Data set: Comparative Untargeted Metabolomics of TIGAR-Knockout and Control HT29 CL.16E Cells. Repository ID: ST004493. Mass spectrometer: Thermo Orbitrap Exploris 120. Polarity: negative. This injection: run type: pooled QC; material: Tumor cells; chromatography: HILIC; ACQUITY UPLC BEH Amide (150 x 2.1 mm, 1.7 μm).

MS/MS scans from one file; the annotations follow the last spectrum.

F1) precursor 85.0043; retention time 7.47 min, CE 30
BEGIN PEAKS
40.0193|13
41.9986|14 "CNO- (HNCO lost)"
44.9984|23 "CHO2- (CN2 lost)"
85.0044|100 "C2HN2O2- precursor"
END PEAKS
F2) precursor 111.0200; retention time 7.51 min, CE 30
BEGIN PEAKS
41.0146|30
41.9985|94 "CNO- (C3H3NO lost)"
59.0725|9
66.0349|15
68.0019|19 "C2N2O-•"
68.0139|9 "C3H2NO- (HNCO lost)"
68.0254|17
111.0202|100 "C4H3N2O2- precursor"
END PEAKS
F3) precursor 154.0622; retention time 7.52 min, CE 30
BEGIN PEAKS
41.9985|2 "CNO-"
67.0300|2 "C3H3N2- (C3H5NO2 lost)"
72.0091|5 "C2H2NO2- (C4H6N2 lost)"
72.9698|4
78.9590|2
80.0380|3
81.0457|4 "C4H5N2- (piece *Cc1cnc[nH]1)"
93.0459|23 "C5H5N2- (CH3NO2 lost)"
94.0492|1
95.9858|2
108.0568|5 "C5H6N3- (CH2O2 lost)"
109.0409|3 "C5H5N2O- (CH3NO lost)"
110.0246|1
110.0725|12 "C5H8N3- (CO2 lost)"
112.0406|1
112.0519|1
118.0412|1
127.9950|1
136.0518|8 "C6H6N3O- (H2O lost)"
137.0357|26 "C6H5N2O2- (NH3 lost)"
138.0390|1
154.0623|100 "C6H8N3O2- precursor"
END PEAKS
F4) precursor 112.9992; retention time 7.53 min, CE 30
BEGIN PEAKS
41.0145|67
41.9986|100 "CNO- (C2HNO2 lost)"
56.9958|42
68.0016|36 "C2N2O-•"
68.9958|98
85.0294|16
112.9995|37 "C3HN2O3- precursor"
END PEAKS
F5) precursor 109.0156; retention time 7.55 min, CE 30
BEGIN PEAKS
41.9987|20 "CNO- (C2HN3 lost)"
65.0145|13
66.0097|25
66.0348|20
109.0156|100 "C3HN4O- precursor"
END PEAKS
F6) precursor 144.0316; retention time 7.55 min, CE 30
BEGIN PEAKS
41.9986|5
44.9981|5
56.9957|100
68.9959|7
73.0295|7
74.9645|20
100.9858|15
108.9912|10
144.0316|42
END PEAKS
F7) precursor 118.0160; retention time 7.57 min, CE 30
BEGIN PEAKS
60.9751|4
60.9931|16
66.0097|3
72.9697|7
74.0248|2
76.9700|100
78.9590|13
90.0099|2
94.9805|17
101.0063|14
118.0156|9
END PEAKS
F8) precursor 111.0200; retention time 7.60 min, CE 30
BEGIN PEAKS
41.0146|29
41.9985|100 "CNO- (C3H3NO lost)"
66.0349|15
68.0017|15 "C2N2O-•"
68.0255|15
111.0203|88 "C4H3N2O2- precursor"
END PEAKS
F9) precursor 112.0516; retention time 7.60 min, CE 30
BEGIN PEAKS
41.0146|4
41.9986|7 "CNO- (C3H6N2 lost)"
44.9981|1
56.9959|1
68.0016|2 "C2N2O-•"
68.9958|3
69.0094|1 "C2HN2O- (C2H5N lost)"
112.0518|100 "C4H6N3O- precursor"
END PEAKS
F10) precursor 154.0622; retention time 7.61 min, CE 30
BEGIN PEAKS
41.9986|4 "CNO-"
67.0299|1 "C3H3N2- (C3H5NO2 lost)"
72.0091|5 "C2H2NO2- (C4H6N2 lost)"
72.9697|2
78.9591|3
80.0383|2
81.0458|4 "C4H5N2- (piece *Cc1cnc[nH]1)"
85.8746|1
88.0004|1
93.0458|24 "C5H5N2- (CH3NO2 lost)"
94.9951|3
108.0568|3 "C5H6N3- (CH2O2 lost)"
109.0409|3 "C5H5N2O- (CH3NO lost)"
110.0250|1
110.0723|10 "C5H8N3- (CO2 lost)"
111.0312|1
112.0410|2
112.0517|2
114.0555|1
136.0517|6 "C6H6N3O- (H2O lost)"
137.0357|25 "C6H5N2O2- (NH3 lost)"
154.0624|100 "C6H8N3O2- precursor"
END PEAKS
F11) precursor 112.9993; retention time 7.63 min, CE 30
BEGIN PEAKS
41.0146|48
41.9985|100 "CNO- (C2HNO2 lost)"
44.9982|24 "CHO2- (C2N2O lost)"
56.9956|24
68.0017|18 "C2N2O-•"
68.9957|73
85.0291|21
112.9993|45 "C3HN2O3- precursor"
END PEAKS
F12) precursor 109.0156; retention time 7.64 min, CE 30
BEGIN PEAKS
41.9985|33 "CNO- (C2HN3 lost)"
66.0099|20
66.0350|20
109.0154|100 "C3HN4O- precursor"
END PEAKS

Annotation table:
F1 (85.0043): Ion formula C2HN2O2-; adduct and structure open.
F2 (111.0200): Ion C4H3N2O2-, likely [M-H]- of C4H4N2O2; structure open.
Candidates for C4H4N2O2 [M-H]-, with the chance of each: 0.23 Uracil, O=c1cc[nH]c(=O)[nH]1; 0.08 5-methylimidazole-2,4-dione, CC1=NC(=O)NC1=O; 0.69 none of these
F3 (154.0622): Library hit: histidine; C6H9N3O2; [M-H]-; NC(Cc1cnc[nH]1)C(=O)O.
F4 (112.9992): Ion C3HN2O3-, likely [M-H]- of C3H2N2O3; structure open.
Candidates for C3H2N2O3 [M-H]-, with the chance of each: 0.20 Parabanic acid, O=C1NC(=O)C(=O)N1; 0.05 5-imino-1,3-oxazolidine-2,4-dione, N=C1OC(=O)NC1=O; 0.75 none of these
F5 (109.0156): Ion formula C3HN4O-; adduct and structure open.
F6 (144.0316): No annotation.
F7 (118.0160): Unknown.
F8 (111.0200): Ion C4H3N2O2-, likely [M-H]- of C4H4N2O2; structure open.
Candidates for C4H4N2O2 [M-H]-, with the chance of each: 0.23 Uracil, O=c1cc[nH]c(=O)[nH]1; 0.08 5-methylimidazole-2,4-dione, CC1=NC(=O)NC1=O; 0.69 none of these
F9 (112.0516): Ion C4H6N3O-, likely [M-H]- of C4H7N3O; structure open.
Candidates for C4H7N3O [M-H]-, with the chance of each: 0.10 Creatinine, CN1CC(=O)NC1=N; 0.90 none of these
F10 (154.0622): Neutral formula C6H9N3O2 ([M-H]-); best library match histidine, SMILES NC(Cc1cnc[nH]1)C(=O)O.
F11 (112.9993): Ion C3HN2O3-, likely [M-H]- of C3H2N2O3; structure open.
Candidates for C3H2N2O3 [M-H]-, with the chance of each: 0.20 Parabanic acid, O=C1NC(=O)C(=O)N1; 0.05 5-imino-1,3-oxazolidine-2,4-dione, N=C1OC(=O)NC1=O; 0.75 none of these
F12 (109.0156): Ion formula C3HN4O-; adduct and structure open.
